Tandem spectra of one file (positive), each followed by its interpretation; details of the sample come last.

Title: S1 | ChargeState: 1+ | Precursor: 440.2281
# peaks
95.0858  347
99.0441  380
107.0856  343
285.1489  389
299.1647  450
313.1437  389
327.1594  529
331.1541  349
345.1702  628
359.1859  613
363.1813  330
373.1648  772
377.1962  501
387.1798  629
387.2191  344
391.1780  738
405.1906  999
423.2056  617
Likely formula C22H30O8 ([M+NH4]+, ion C22H34NO8+). tR 7.8 min.
Peak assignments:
95.0858 C7H11+
99.0441 C5H7O2+
107.0856 C8H11+
299.1647 C19H23O3+
313.1437 C19H21O4+
327.1594 C20H23O4+
331.1541 C19H23O5+
345.1702 C20H25O5+
359.1859 C21H27O5+
363.1813 C20H27O6+
373.1648 C21H25O6+
377.1962 C21H29O6+
387.1798 C22H27O6+
405.1906 C22H29O7+

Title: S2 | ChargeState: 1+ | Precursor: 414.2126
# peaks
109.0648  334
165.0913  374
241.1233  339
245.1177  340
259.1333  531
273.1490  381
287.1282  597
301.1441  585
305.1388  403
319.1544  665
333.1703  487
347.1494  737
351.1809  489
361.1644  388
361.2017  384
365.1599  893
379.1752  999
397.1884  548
Likely formula C20H28O8 ([M+NH4]+, ion C20H32NO8+). tR 7.8 min.
Peak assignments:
109.0648 C7H9O+
165.0913 C10H13O2+
273.1490 C17H21O3+
287.1282 C17H19O4+
301.1441 C18H21O4+
305.1388 C17H21O5+
319.1544 C18H23O5+
333.1703 C19H25O5+
347.1494 C19H23O6+
351.1809 C19H27O6+
361.1644 C20H25O6+
365.1599 C19H25O7+
379.1752 C20H27O7+

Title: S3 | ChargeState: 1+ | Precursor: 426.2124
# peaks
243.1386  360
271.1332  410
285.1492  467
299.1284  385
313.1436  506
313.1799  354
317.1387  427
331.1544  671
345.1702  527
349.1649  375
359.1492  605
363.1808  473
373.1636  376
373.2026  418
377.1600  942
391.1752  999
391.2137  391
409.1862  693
Likely formula C21H28O8 ([M+NH4]+, ion C21H32NO8+). tR 7.9 min.
Peak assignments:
243.1386 C16H19O2+
285.1492 C18H21O3+
299.1284 C18H19O4+
313.1436 C19H21O4+
313.1799 C20H25O3+
317.1387 C18H21O5+
331.1544 C19H23O5+
345.1702 C20H25O5+
349.1649 C19H25O6+
359.1492 C20H23O6+
363.1808 C20H27O6+
377.1600 C20H25O7+
391.1752 C21H27O7+
409.1862 C21H29O8+

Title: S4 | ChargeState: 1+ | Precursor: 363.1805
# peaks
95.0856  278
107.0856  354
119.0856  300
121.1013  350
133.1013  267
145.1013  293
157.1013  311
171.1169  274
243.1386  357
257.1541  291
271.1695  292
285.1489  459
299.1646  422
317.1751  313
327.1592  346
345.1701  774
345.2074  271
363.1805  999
Composition C20H27O6+; not identified further. tR 7.9 min.
Peak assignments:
95.0856 C7H11+
107.0856 C8H11+
119.0856 C9H11+
121.1013 C9H13+
133.1013 C10H13+
145.1013 C11H13+
157.1013 C12H13+
171.1169 C13H15+
243.1386 C16H19O2+
257.1541 C17H21O2+
271.1695 C18H23O2+
285.1489 C18H21O3+
299.1646 C19H23O3+
317.1751 C19H25O4+
327.1592 C20H23O4+
345.1701 C20H25O5+
363.1805 C20H27O6+ (precursor)

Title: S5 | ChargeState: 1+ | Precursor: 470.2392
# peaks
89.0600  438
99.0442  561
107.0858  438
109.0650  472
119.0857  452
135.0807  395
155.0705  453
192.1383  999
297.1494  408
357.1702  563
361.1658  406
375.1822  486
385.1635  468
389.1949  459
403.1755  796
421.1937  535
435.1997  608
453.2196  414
Composition C23H36NO9+; not identified further. tR 7.9 min.
Peak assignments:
89.0600 C4H9O2+
99.0442 C5H7O2+
107.0858 C8H11+
109.0650 C7H9O+
119.0857 C9H11+
135.0807 C9H11O+
155.0705 C8H11O3+
192.1383 C12H18NO+
357.1702 C21H25O5+
361.1658 C20H25O6+
403.1755 C22H27O7+

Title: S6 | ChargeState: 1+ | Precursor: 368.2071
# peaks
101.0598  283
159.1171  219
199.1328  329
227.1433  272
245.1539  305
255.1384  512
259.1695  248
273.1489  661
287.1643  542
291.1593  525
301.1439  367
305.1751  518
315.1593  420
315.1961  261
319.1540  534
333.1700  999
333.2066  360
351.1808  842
Likely formula C19H26O6 ([M+NH4]+, ion C19H30NO6+). tR 7.9 min.
Peak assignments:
101.0598 C5H9O2+
159.1171 C12H15+
199.1328 C11H19O3+
227.1433 C16H19O+
245.1539 C16H21O2+
255.1384 C17H19O2+
259.1695 C17H23O2+
273.1489 C17H21O3+
287.1643 C18H23O3+
291.1593 C17H23O4+
301.1439 C18H21O4+
305.1751 C18H25O4+
315.1593 C19H23O4+
319.1540 C18H23O5+
333.1700 C19H25O5+
351.1808 C19H27O6+

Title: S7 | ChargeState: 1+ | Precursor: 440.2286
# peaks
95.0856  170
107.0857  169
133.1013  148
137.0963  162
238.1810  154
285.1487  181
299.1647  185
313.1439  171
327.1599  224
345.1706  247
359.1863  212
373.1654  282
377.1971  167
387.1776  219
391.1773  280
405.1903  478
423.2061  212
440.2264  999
Composition C22H34NO8+; not identified further. tR 8.0 min.
Peak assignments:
95.0856 C7H11+
107.0857 C8H11+
133.1013 C10H13+
137.0963 C9H13O+
238.1810 C14H24NO2+
299.1647 C19H23O3+
313.1439 C19H21O4+
327.1599 C20H23O4+
345.1706 C20H25O5+
359.1863 C21H27O5+
373.1654 C21H25O6+
377.1971 C21H29O6+
405.1903 C22H29O7+
440.2264 C22H34NO8+ (precursor)

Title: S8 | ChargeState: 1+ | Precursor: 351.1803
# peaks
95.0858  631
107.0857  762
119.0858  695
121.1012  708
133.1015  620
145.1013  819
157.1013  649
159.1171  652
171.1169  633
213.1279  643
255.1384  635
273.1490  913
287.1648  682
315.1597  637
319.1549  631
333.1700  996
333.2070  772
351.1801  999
Composition C19H27O6+; not identified further. tR 8.0 min.
Peak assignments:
95.0858 C7H11+
107.0857 C8H11+
119.0858 C9H11+
121.1012 C9H13+
133.1015 C10H13+
145.1013 C11H13+
157.1013 C12H13+
159.1171 C12H15+
171.1169 C13H15+
213.1279 C15H17O+
255.1384 C17H19O2+
273.1490 C17H21O3+
287.1648 C18H23O3+
315.1597 C19H23O4+
319.1549 C18H23O5+
333.1700 C19H25O5+
351.1801 C19H27O6+ (precursor)

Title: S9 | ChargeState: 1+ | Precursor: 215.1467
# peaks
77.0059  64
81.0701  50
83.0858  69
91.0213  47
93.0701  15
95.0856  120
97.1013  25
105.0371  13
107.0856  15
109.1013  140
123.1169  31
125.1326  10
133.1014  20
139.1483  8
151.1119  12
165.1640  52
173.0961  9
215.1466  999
Likely formula C12H22OS ([M+H]+, ion C12H23OS+). tR 8.1 min.
Peak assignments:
77.0059 C2H5OS+
81.0701 C6H9+
83.0858 C6H11+
91.0213 C3H7OS+
93.0701 C7H9+
95.0856 C7H11+
97.1013 C7H13+
105.0371 C4H9OS+
107.0856 C8H11+
109.1013 C8H13+
123.1169 C9H15+
125.1326 C9H17+
133.1014 C10H13+
139.1483 C10H19+
151.1119 C10H15O+
165.1640 C12H21+
215.1466 C12H23OS+ (precursor)

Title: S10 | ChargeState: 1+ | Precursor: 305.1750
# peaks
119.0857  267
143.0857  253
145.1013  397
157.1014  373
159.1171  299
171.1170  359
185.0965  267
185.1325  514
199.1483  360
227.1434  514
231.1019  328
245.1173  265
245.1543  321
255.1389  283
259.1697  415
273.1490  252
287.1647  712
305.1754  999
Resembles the [M+H]+ spectrum of Damsin (C=C1C(=O)OC2C1CCC(C)C1CCC(=O)C12C, m/z 249.1485); the precursor differs by +C3H4O. So [M+H]+ of C18H24O4. The formula is firmer than the structure. tR 8.1 min.
Peak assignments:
119.0857 C9H11+
143.0857 C11H11+
145.1013 C11H13+
157.1014 C12H13+
159.1171 C12H15+
171.1170 C13H15+
185.0965 C13H13O+
185.1325 C14H17+
227.1434 C16H19O+
231.1019 C14H15O3+
245.1173 C15H17O3+
245.1543 C16H21O2+
259.1697 C17H23O2+
287.1647 C18H23O3+
305.1754 C18H25O4+ (precursor)

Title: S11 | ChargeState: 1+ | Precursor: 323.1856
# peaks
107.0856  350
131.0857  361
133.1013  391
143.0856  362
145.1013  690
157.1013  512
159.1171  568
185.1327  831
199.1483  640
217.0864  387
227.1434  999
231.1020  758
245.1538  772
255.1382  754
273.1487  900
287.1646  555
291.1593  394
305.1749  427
Composition C18H27O5+; not identified further. tR 8.1 min.
Peak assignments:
107.0856 C8H11+
131.0857 C10H11+
133.1013 C10H13+
143.0856 C11H11+
145.1013 C11H13+
157.1013 C12H13+
159.1171 C12H15+
185.1327 C14H17+
199.1483 C15H19+
227.1434 C16H19O+
245.1538 C16H21O2+
255.1382 C17H19O2+
273.1487 C17H21O3+
287.1646 C18H23O3+
291.1593 C17H23O4+
305.1749 C18H25O4+

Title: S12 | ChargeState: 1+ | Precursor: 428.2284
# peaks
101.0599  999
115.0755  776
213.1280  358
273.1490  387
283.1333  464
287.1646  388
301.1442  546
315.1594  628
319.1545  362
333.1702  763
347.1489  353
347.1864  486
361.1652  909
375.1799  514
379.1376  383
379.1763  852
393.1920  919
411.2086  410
Likely formula C21H30O8 ([M+NH4]+, ion C21H34NO8+). tR 8.1 min.
Peak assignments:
101.0599 C5H9O2+
115.0755 C6H11O2+
213.1280 C15H17O+
283.1333 C18H19O3+
287.1646 C18H23O3+
301.1442 C18H21O4+
315.1594 C19H23O4+
319.1545 C18H23O5+
333.1702 C19H25O5+
347.1489 C19H23O6+
347.1864 C20H27O5+
361.1652 C20H25O6+
375.1799 C21H27O6+
379.1763 C20H27O7+
393.1920 C21H29O7+

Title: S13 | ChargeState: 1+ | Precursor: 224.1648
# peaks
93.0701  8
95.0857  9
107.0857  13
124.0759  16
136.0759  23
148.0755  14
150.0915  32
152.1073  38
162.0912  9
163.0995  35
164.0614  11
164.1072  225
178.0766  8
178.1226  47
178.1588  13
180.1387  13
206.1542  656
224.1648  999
Composition C13H22NO2+; not identified further. tR 8.1 min.
Peak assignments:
150.0915 C9H12NO+
152.1073 C9H14NO+
164.1072 C10H14NO+
178.1226 C11H16NO+
206.1542 C13H20NO+
224.1648 C13H22NO2+ (precursor)

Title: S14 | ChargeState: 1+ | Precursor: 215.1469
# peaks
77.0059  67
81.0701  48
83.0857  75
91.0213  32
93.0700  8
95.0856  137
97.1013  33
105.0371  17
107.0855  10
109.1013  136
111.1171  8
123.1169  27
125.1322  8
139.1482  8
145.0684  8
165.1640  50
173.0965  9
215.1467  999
Likely formula C12H22OS ([M+H]+, ion C12H23OS+). tR 8.1 min.
Peak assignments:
77.0059 C2H5OS+
81.0701 C6H9+
83.0857 C6H11+
91.0213 C3H7OS+
93.0700 C7H9+
95.0856 C7H11+
97.1013 C7H13+
105.0371 C4H9OS+
107.0855 C8H11+
109.1013 C8H13+
111.1171 C8H15+
123.1169 C9H15+
125.1322 C9H17+
139.1482 C10H19+
145.0684 C7H13OS+
165.1640 C12H21+
215.1467 C12H23OS+ (precursor)

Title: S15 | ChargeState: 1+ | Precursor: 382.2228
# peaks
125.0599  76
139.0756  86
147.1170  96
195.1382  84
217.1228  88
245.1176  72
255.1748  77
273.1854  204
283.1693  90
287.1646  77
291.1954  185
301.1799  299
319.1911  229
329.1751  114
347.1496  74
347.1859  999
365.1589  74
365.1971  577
Likely formula C20H28O6 ([M+NH4]+, ion C20H32NO6+). tR 8.2 min.
Peak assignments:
125.0599 C7H9O2+
139.0756 C8H11O2+
147.1170 C11H15+
195.1382 C12H19O2+
217.1228 C14H17O2+
255.1748 C18H23O+
273.1854 C18H25O2+
283.1693 C19H23O2+
287.1646 C18H23O3+
291.1954 C18H27O3+
301.1799 C19H25O3+
319.1911 C19H27O4+
329.1751 C20H25O4+
347.1859 C20H27O5+
365.1971 C20H29O6+

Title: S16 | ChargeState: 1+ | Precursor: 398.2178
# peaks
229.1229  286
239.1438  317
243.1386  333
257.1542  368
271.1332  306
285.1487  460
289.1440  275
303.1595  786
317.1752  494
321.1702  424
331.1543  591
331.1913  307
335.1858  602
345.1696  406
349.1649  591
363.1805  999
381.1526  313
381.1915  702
Likely formula C20H28O7 ([M+NH4]+, ion C20H32NO7+). tR 8.2 min.
Peak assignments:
239.1438 C17H19O+
257.1542 C17H21O2+
271.1332 C17H19O3+
285.1487 C18H21O3+
289.1440 C17H21O4+
303.1595 C18H23O4+
317.1752 C19H25O4+
321.1702 C18H25O5+
331.1543 C19H23O5+
335.1858 C19H27O5+
345.1696 C20H25O5+
349.1649 C19H25O6+
363.1805 C20H27O6+
381.1915 C20H29O7+

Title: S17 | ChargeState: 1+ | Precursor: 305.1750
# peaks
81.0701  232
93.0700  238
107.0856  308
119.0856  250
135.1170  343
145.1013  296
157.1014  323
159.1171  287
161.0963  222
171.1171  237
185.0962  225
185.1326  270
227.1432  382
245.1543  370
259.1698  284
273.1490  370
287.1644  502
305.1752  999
Composition C18H25O4+; not identified further. tR 8.2 min.
Peak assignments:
81.0701 C6H9+
93.0700 C7H9+
107.0856 C8H11+
119.0856 C9H11+
135.1170 C10H15+
145.1013 C11H13+
157.1014 C12H13+
159.1171 C12H15+
161.0963 C11H13O+
171.1171 C13H15+
185.0962 C13H13O+
185.1326 C14H17+
227.1432 C16H19O+
245.1543 C16H21O2+
259.1698 C17H23O2+
273.1490 C17H21O3+
287.1644 C18H23O3+
305.1752 C18H25O4+ (precursor)

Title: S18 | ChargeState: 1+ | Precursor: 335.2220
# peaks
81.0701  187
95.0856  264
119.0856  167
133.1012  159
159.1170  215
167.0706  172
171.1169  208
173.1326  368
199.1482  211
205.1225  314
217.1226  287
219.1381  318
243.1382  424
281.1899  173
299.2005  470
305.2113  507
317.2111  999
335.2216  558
Composition C20H31O4+; not identified further. tR 8.2 min.
Peak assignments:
81.0701 C6H9+
95.0856 C7H11+
119.0856 C9H11+
133.1012 C10H13+
159.1170 C12H15+
167.0706 C9H11O3+
171.1169 C13H15+
173.1326 C13H17+
199.1482 C15H19+
205.1225 C13H17O2+
217.1226 C14H17O2+
219.1381 C14H19O2+
281.1899 C20H25O+
299.2005 C20H27O2+
305.2113 C19H29O3+
317.2111 C20H29O3+
335.2216 C20H31O4+ (precursor)

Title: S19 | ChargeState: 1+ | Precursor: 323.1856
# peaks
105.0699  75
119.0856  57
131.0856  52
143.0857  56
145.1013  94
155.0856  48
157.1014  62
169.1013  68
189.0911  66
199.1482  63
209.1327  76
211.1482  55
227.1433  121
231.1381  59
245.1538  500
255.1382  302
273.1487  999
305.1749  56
Likely formula C18H26O5 ([M+H]+, ion C18H27O5+). tR 8.2 min.
Peak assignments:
105.0699 C8H9+
119.0856 C9H11+
131.0856 C10H11+
143.0857 C11H11+
145.1013 C11H13+
155.0856 C12H11+
157.1014 C12H13+
169.1013 C13H13+
189.0911 C12H13O2+
199.1482 C15H19+
209.1327 C16H17+
211.1482 C16H19+
227.1433 C16H19O+
231.1381 C15H19O2+
245.1538 C16H21O2+
255.1382 C17H19O2+
273.1487 C17H21O3+
305.1749 C18H25O4+

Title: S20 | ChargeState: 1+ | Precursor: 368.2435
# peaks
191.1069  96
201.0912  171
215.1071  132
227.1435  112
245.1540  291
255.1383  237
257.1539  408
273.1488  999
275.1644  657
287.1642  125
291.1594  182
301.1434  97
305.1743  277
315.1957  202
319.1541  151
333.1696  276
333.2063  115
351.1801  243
Likely formula C20H30O5 ([M+NH4]+, ion C20H34NO5+). tR 8.2 min.
Peak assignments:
191.1069 C12H15O2+
201.0912 C13H13O2+
255.1383 C17H19O2+
257.1539 C17H21O2+
273.1488 C17H21O3+
275.1644 C17H23O3+
287.1642 C18H23O3+
291.1594 C17H23O4+
305.1743 C18H25O4+
315.1957 C20H27O3+
333.2063 C20H29O4+

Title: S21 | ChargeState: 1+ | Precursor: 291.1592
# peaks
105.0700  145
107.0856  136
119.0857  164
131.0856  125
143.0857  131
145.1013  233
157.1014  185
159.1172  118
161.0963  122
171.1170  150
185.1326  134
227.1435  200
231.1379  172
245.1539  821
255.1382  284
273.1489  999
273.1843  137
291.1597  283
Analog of parthenolide (C=C1C(=O)OC2C1CCC(C)=CCCC1(C)OC21); mass difference +42.0106, +C2H2O. Formula C17H22O4, [M+H]+. Probably an acetyl group added; the site is not known. The scaffold is a hypothesis. Possibly an in-source product of S20. tR 8.2 min.
Peak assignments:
105.0700 C8H9+
107.0856 C8H11+
119.0857 C9H11+
131.0856 C10H11+
143.0857 C11H11+
145.1013 C11H13+
157.1014 C12H13+
159.1172 C12H15+
161.0963 C11H13O+
171.1170 C13H15+
185.1326 C14H17+
227.1435 C16H19O+
231.1379 C15H19O2+
245.1539 C16H21O2+
255.1382 C17H19O2+
273.1489 C17H21O3+
291.1597 C17H23O4+ (precursor)

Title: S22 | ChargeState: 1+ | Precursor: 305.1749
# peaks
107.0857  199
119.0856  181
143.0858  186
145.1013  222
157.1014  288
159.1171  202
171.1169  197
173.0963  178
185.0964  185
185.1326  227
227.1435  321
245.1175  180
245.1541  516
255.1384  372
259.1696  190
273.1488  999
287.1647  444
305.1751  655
Composition C18H25O4+; not identified further. tR 8.3 min.
Peak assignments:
107.0857 C8H11+
119.0856 C9H11+
143.0858 C11H11+
145.1013 C11H13+
157.1014 C12H13+
159.1171 C12H15+
171.1169 C13H15+
173.0963 C12H13O+
185.0964 C13H13O+
185.1326 C14H17+
227.1435 C16H19O+
245.1175 C15H17O3+
245.1541 C16H21O2+
255.1384 C17H19O2+
259.1696 C17H23O2+
273.1488 C17H21O3+
287.1647 C18H23O3+
305.1751 C18H25O4+ (precursor)

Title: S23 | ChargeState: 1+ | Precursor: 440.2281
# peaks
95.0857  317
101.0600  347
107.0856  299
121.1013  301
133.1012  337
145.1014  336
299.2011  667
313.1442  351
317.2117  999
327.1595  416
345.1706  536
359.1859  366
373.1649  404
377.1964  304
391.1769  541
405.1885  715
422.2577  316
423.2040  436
Likely formula C22H30O8 ([M+NH4]+, ion C22H34NO8+). tR 8.3 min.
Peak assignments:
95.0857 C7H11+
101.0600 C5H9O2+
107.0856 C8H11+
121.1013 C9H13+
133.1012 C10H13+
145.1014 C11H13+
299.2011 C20H27O2+
313.1442 C19H21O4+
317.2117 C20H29O3+
327.1595 C20H23O4+
345.1706 C20H25O5+
359.1859 C21H27O5+
373.1649 C21H25O6+
377.1964 C21H29O6+
391.1769 C21H27O7+

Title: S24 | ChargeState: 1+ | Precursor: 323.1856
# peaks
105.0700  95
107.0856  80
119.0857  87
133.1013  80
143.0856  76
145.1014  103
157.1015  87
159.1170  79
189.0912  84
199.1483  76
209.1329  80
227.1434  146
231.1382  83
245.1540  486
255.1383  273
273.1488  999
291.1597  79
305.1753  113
Likely formula C18H26O5 ([M+H]+, ion C18H27O5+). tR 8.3 min.
Peak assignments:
105.0700 C8H9+
107.0856 C8H11+
119.0857 C9H11+
133.1013 C10H13+
143.0856 C11H11+
145.1014 C11H13+
157.1015 C12H13+
159.1170 C12H15+
189.0912 C12H13O2+
199.1483 C15H19+
209.1329 C16H17+
227.1434 C16H19O+
231.1382 C15H19O2+
245.1540 C16H21O2+
255.1383 C17H19O2+
273.1488 C17H21O3+
291.1597 C17H23O4+
305.1753 C18H25O4+

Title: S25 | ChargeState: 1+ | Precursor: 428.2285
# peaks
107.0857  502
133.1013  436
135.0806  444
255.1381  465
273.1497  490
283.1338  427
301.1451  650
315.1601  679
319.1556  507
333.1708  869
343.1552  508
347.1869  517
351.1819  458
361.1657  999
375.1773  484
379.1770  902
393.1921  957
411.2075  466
Likely formula C21H30O8 ([M+NH4]+, ion C21H34NO8+). tR 8.3 min.
Peak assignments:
107.0857 C8H11+
133.1013 C10H13+
135.0806 C9H11O+
283.1338 C18H19O3+
315.1601 C19H23O4+
333.1708 C19H25O5+
343.1552 C20H23O5+
347.1869 C20H27O5+
361.1657 C20H25O6+
393.1921 C21H29O7+

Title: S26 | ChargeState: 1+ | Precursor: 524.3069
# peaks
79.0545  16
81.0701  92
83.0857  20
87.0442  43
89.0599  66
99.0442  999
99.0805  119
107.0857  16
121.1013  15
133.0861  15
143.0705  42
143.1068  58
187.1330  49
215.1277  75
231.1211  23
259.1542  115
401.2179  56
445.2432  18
Likely formula C24H42O11 ([M+NH4]+, ion C24H46NO11+). tR 8.3 min.
Peak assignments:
81.0701 C6H9+
87.0442 C4H7O2+
89.0599 C4H9O2+
99.0442 C5H7O2+
99.0805 C6H11O+
143.0705 C7H11O3+
143.1068 C8H15O2+
187.1330 C10H19O3+
215.1277 C11H19O4+
259.1542 C13H23O5+

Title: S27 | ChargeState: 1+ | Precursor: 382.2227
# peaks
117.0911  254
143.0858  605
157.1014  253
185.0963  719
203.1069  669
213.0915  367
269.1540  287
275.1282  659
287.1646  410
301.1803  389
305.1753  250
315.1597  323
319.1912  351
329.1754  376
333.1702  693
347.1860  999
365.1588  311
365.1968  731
Likely formula C20H28O6 ([M+NH4]+, ion C20H32NO6+). tR 8.4 min.
Peak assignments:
117.0911 C6H13O2+
143.0858 C11H11+
157.1014 C12H13+
185.0963 C13H13O+
203.1069 C13H15O2+
269.1540 C18H21O2+
287.1646 C18H23O3+
301.1803 C19H25O3+
305.1753 C18H25O4+
315.1597 C19H23O4+
319.1912 C19H27O4+
329.1754 C20H25O4+
333.1702 C19H25O5+
347.1860 C20H27O5+
365.1968 C20H29O6+

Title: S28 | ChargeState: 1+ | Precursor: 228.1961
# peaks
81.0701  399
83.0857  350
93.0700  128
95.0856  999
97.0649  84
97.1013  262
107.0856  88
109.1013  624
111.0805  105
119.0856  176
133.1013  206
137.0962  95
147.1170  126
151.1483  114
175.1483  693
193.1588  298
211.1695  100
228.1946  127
Composition C13H26NO2+; not identified further. Likely class: Fatty Acyls. tR 8.4 min.
Peak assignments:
81.0701 C6H9+
83.0857 C6H11+
93.0700 C7H9+
95.0856 C7H11+
97.0649 C6H9O+
97.1013 C7H13+
107.0856 C8H11+
109.1013 C8H13+
111.0805 C7H11O+
119.0856 C9H11+
133.1013 C10H13+
147.1170 C11H15+
151.1483 C11H19+
175.1483 C13H19+
193.1588 C13H21O+
211.1695 C13H23O2+
228.1946 C13H26NO2+ (precursor)

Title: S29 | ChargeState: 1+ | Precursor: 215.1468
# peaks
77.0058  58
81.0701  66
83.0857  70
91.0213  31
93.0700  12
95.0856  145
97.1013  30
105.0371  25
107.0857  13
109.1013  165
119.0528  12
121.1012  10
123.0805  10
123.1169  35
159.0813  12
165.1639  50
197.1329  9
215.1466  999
Likely formula C12H22OS ([M+H]+, ion C12H23OS+). tR 8.4 min.
Peak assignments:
77.0058 C2H5OS+
81.0701 C6H9+
83.0857 C6H11+
91.0213 C3H7OS+
93.0700 C7H9+
95.0856 C7H11+
97.1013 C7H13+
105.0371 C4H9OS+
107.0857 C8H11+
109.1013 C8H13+
119.0528 C5H11OS+
121.1012 C9H13+
123.0805 C8H11O+
123.1169 C9H15+
165.1639 C12H21+
215.1466 C12H23OS+ (precursor)

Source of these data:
Source given for the study: environmental samples
Acquired on: Q Exactive
Study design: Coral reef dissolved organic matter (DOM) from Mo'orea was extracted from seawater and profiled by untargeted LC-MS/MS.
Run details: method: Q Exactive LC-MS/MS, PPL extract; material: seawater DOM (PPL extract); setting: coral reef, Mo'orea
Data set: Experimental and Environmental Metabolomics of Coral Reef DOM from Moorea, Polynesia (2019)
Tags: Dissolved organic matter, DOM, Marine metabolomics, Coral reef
